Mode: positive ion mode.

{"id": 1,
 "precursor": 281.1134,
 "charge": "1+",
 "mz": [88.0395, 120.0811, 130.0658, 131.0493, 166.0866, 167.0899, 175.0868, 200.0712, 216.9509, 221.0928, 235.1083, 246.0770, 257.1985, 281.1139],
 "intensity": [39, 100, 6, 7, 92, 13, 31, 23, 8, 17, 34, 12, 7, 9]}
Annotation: Putatively Asp-Phe (C13H16N2O5, [M+H]+): NC(CC(=O)O)C(O)=NC(Cc1ccccc1)C(=O)O. Belongs to Organic acids and derivatives > Carboxylic acids and derivatives. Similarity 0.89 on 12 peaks. tR 1.2 min.
Annotated peaks: m/z 281.1139 precursor; m/z 246.0770 C13H12NO4+; m/z 235.1083 C12H15N2O3+; m/z 221.0928 C11H13N2O3+ (*C(N)C(O)=NC(Cc1ccccc1)C(=O)O); m/z 200.0712 C12H10NO2+; m/z 175.0868 C10H11N2O+; m/z 166.0866 C9H12NO2+; m/z 131.0493 C9H7O+; m/z 130.0658 C9H8N+; m/z 120.0811 C8H10N+ phenylalanine immonium; m/z 88.0395 C3H6NO2+

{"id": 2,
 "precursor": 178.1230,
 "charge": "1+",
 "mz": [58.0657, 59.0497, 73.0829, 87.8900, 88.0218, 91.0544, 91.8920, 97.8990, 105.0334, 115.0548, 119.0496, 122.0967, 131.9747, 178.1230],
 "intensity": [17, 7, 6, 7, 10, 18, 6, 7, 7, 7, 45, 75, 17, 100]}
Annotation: Likely formula C11H15NO ([M+H]+, ion C11H16NO+). tR 1.2 min.
Annotated peaks: m/z 178.1230 precursor; m/z 122.0967 C8H12N+; m/z 119.0496 C8H7O+; m/z 115.0548 C9H7+; m/z 105.0334 C7H5O+; m/z 91.0544 C7H7+; m/z 59.0497 C3H7O+; m/z 58.0657 C3H8N+

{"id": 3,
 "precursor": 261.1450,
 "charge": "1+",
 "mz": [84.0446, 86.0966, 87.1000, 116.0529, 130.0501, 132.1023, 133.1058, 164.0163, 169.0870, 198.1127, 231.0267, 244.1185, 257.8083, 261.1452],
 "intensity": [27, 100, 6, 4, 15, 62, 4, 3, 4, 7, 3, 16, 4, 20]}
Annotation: [M+H]+, C11H20N2O5, CC(C)CC(NC(=O)CCC(N)C(=O)O)C(=O)O, gamma-Glutamylleucine [level 2] No standard was run, so an isomer is possible. Belongs to Carboxylic acids and derivatives. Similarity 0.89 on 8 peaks. tR 1.2 min.
Annotated peaks: m/z 261.1452 precursor; m/z 244.1185 C11H18NO5+; m/z 198.1127 C10H16NO3+; m/z 169.0870 C9H13O3+; m/z 132.1023 C6H14NO2+; m/z 130.0501 C5H8NO3+; m/z 86.0966 C5H12N+; m/z 84.0446 C4H6NO+

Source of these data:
Species: Homo sapiens
Mass spectrometer: Q Exactive
This injection: material: serum
Title: U19 T1000 Serum Untargeted Metabolomics
Repository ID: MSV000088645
